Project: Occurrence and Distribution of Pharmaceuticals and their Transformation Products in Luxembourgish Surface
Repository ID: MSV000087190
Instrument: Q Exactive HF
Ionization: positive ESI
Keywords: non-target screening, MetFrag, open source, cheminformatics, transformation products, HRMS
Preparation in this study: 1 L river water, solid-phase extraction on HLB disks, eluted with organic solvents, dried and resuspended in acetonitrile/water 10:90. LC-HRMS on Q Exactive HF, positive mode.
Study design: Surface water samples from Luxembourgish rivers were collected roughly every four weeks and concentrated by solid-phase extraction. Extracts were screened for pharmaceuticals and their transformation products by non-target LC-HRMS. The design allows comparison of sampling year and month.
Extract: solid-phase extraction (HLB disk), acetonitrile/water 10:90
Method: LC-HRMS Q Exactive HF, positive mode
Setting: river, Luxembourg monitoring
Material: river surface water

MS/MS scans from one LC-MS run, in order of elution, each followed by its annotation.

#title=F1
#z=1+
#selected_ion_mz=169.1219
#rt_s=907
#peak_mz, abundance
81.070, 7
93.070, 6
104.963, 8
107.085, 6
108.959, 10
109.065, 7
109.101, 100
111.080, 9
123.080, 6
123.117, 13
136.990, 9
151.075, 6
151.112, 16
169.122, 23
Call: C10H17O2+; most likely C10H16O2 as [M+H]+. No structure assigned.
Assigned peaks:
- 81.070 C6H9+ loss of C4H8O2
- 93.070 C7H9+ loss of C3H8O2
- 107.085 C8H11+ loss of C2H6O2
- 109.065 C7H9O+ loss of C3H8O
- 109.101 C8H13+ loss of C2H4O2
- 111.080 C7H11O+ loss of C3H6O
- 123.080 C8H11O+ loss of C2H6O
- 123.117 C9H15+ loss of CH2O2
- 151.112 C10H15O+ loss of H2O
- 169.122 C10H17O2+ precursor
Ranked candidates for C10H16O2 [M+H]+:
- 8% Geranic acid, CC(C)=CCCC(C)=CC(=O)O
- 8% jasmolactone, CC=CCCC1CCCC(=O)O1
- 5% UNII-X12NB2ST6R, CCC=CCCC1CCC(=O)O1
- 5% 1,2-campholide, CC12CCC(CC(=O)O1)C2(C)C
- 74% other

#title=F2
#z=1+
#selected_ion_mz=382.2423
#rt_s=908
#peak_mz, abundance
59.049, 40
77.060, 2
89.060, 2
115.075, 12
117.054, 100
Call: C17H36NO8+; most likely C17H32O8 as [M+NH4]+. No structure assigned.
Assigned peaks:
- 59.049 C3H7O+
- 115.075 C6H11O2+
- 117.054 C5H9O3+

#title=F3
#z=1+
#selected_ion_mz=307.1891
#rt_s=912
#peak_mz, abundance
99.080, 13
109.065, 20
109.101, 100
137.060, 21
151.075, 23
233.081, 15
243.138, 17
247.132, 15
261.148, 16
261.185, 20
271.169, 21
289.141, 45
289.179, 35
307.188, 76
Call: Ion formula C18H27O4+; adduct and structure open.
Assigned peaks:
- 99.080 C6H11O+
- 109.065 C7H9O+ loss of C11H18O3
- 109.101 C8H13+ loss of C10H14O4
- 137.060 C8H9O2+ loss of C10H18O2
- 151.075 C9H11O2+ loss of C9H16O2
- 243.138 C16H19O2+ loss of C2H8O2
- 247.132 C15H19O3+ loss of C3H8O
- 261.148 C16H21O3+ loss of C2H6O
- 261.185 C17H25O2+ loss of CH2O2
- 271.169 C18H23O2+ loss of 2 H2O
- 289.179 C18H25O3+ loss of H2O
- 307.188 C18H27O4+ precursor

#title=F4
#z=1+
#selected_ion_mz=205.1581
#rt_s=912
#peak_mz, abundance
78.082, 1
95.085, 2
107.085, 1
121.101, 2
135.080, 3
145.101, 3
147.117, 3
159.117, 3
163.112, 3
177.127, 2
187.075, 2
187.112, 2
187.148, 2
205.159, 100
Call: Ion formula C14H21O+; adduct and structure open.
Assigned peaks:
- 95.085 C7H11+ loss of C7H10O
- 107.085 C8H11+ loss of C6H10O
- 121.101 C9H13+ loss of C5H8O
- 135.080 C9H11O+ loss of C5H10
- 145.101 C11H13+ loss of C3H8O
- 147.117 C11H15+ loss of C3H6O
- 159.117 C12H15+ loss of C2H6O
- 163.112 C11H15O+ loss of C3H6
- 177.127 C12H17O+ loss of C2H4
- 187.148 C14H19+ loss of H2O
- 205.159 C14H21O+ precursor

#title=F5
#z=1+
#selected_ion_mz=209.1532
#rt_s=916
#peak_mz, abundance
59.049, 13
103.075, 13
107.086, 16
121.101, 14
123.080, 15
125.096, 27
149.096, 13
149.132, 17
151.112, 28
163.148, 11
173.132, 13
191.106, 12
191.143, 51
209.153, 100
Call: C13H21O2+; most likely C13H20O2 as [M+H]+. No structure assigned.
Assigned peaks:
- 59.049 C3H7O+ loss of C10H14O
- 103.075 C5H11O2+ loss of C8H10
- 107.086 C8H11+ loss of C5H10O2
- 121.101 C9H13+ loss of C4H8O2
- 123.080 C8H11O+ loss of C5H10O
- 125.096 C8H13O+ loss of C5H8O
- 149.096 C10H13O+ loss of C3H8O
- 149.132 C11H17+ loss of C2H4O2
- 151.112 C10H15O+ loss of C3H6O
- 163.148 C12H19+ loss of CH2O2
- 173.132 C13H17+ loss of 2 H2O
- 191.143 C13H19O+ loss of H2O
- 209.153 C13H21O2+ precursor
Ranked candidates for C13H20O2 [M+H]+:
- 8% CC(=O)C=CC12OC1(C)CCCC2(C)C
- 4% CC1=CC(=O)CC(C)(C)C1=CCC(C)O
- 88% other

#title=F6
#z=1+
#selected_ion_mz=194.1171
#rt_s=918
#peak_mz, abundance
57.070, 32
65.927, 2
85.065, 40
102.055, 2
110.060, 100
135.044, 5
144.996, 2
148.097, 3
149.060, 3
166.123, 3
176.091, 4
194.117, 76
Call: C11H16NO2+; most likely C11H15NO2 as [M+H]+. No structure assigned.
Assigned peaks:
- 57.070 C4H9+ loss of C7H7NO2
- 85.065 C5H9O+ loss of C6H7NO
- 110.060 C6H8NO+ loss of C5H8O
- 135.044 C8H7O2+ loss of C3H9N
- 194.117 C11H16NO2+ precursor
Ranked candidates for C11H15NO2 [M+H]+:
- 10% N-(2-hydroxyphenyl)-3-methylbutanamide, CC(C)CC(=O)Nc1ccccc1O
- 90% other

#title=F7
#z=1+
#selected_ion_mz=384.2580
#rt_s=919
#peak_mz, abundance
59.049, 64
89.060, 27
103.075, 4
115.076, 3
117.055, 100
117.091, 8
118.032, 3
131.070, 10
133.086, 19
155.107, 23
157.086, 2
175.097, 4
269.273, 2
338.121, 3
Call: C17H38NO8+; most likely C17H34O8 as [M+NH4]+. No structure assigned. Class: Carboxylic acids and derivatives.
Assigned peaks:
- 59.049 C3H7O+
- 89.060 C4H9O2+
- 103.075 C5H11O2+
- 117.055 C5H9O3+
- 117.091 C6H13O2+
- 131.070 C6H11O3+
- 133.086 C6H13O3+
- 155.107 C9H15O2+
- 175.097 C8H15O4+

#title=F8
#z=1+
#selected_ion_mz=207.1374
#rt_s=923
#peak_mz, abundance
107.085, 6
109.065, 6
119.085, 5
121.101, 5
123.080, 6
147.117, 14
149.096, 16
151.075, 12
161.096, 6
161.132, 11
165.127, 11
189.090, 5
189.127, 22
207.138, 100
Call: Ion formula C13H19O2+; adduct and structure open.
Assigned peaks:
- 107.085 C8H11+ loss of C5H8O2
- 109.065 C7H9O+ loss of C6H10O
- 119.085 C9H11+ loss of C4H8O2
- 121.101 C9H13+ loss of C4H6O2
- 123.080 C8H11O+ loss of C5H8O
- 147.117 C11H15+ loss of C2H4O2
- 149.096 C10H13O+ loss of C3H6O
- 151.075 C9H11O2+ loss of C4H8
- 161.096 C11H13O+ loss of C2H6O
- 161.132 C12H17+ loss of CH2O2
- 165.127 C11H17O+ loss of C2H2O
- 189.127 C13H17O+ loss of H2O
- 207.138 C13H19O2+ precursor

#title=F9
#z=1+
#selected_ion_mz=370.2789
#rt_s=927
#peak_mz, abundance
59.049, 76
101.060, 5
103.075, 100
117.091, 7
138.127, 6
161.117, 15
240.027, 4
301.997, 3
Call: C17H40NO7+; most likely C17H36O7 as [M+NH4]+. No structure assigned. Class: Organooxygen compounds.
Assigned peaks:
- 59.049 C3H7O+
- 101.060 C5H9O2+
- 103.075 C5H11O2+
- 117.091 C6H13O2+
- 161.117 C8H17O3+
Ranked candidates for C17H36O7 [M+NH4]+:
- 10% CC(O)COC(C)COC(C)COC(C)COC(C)COCCO (in silico)
- 3% CC(CO)OCC(C)OCC(C)OCC(C)OCC(C)OCCO (in silico)
- 87% other

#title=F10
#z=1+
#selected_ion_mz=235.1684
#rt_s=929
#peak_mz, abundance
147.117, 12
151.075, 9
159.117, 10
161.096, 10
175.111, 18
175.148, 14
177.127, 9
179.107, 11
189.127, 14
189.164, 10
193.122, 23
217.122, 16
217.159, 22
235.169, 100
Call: The ion is best explained as C15H23O2+.
Assigned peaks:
- 147.117 C11H15+ loss of C4H8O2
- 151.075 C9H11O2+ loss of C6H12
- 159.117 C12H15+ loss of C3H8O2
- 161.096 C11H13O+ loss of C4H10O
- 175.111 C12H15O+ loss of C3H8O
- 175.148 C13H19+ loss of C2H4O2
- 177.127 C12H17O+ loss of C3H6O
- 179.107 C11H15O2+ loss of C4H8
- 189.127 C13H17O+ loss of C2H6O
- 189.164 C14H21+ loss of CH2O2
- 193.122 C12H17O2+ loss of C3H6
- 217.159 C15H21O+ loss of H2O
- 235.169 C15H23O2+ precursor

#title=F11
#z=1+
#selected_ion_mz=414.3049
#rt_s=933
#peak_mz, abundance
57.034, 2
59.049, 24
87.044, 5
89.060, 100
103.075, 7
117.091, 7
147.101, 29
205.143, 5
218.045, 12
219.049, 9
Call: C19H44NO8+; most likely C19H40O8 as [M+NH4]+. No structure assigned. Class: Organooxygen compounds.
Assigned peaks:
- 59.049 C3H7O+
- 87.044 C4H7O2+
- 89.060 C4H9O2+
- 103.075 C5H11O2+
- 117.091 C6H13O2+
- 147.101 C7H15O3+
- 205.143 C10H21O4+
Ranked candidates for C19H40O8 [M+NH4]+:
- 9% CC(CO)OCC(C)OCC(C)OCC(C)OCC(C)OCCOCCO (in silico)
- 3% CC(O)COC(C)COC(C)COC(C)COC(C)COCCOCCO (in silico)
- 88% other

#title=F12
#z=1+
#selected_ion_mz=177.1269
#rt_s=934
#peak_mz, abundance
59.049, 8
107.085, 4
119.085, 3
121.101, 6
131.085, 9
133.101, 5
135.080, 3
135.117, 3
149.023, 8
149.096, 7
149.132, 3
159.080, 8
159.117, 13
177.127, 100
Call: Ion formula C12H17O+; adduct and structure open.
Assigned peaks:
- 59.049 C3H7O+ loss of C9H10
- 107.085 C8H11+ loss of C4H6O
- 119.085 C9H11+ loss of C3H6O
- 121.101 C9H13+ loss of C3H4O
- 131.085 C10H11+ loss of C2H6O
- 133.101 C10H13+ loss of C2H4O
- 135.080 C9H11O+ loss of C3H6
- 135.117 C10H15+ loss of C2H2O
- 149.096 C10H13O+ loss of C2H4
- 149.132 C11H17+ loss of CO
- 159.117 C12H15+ loss of H2O
- 177.127 C12H17O+ precursor
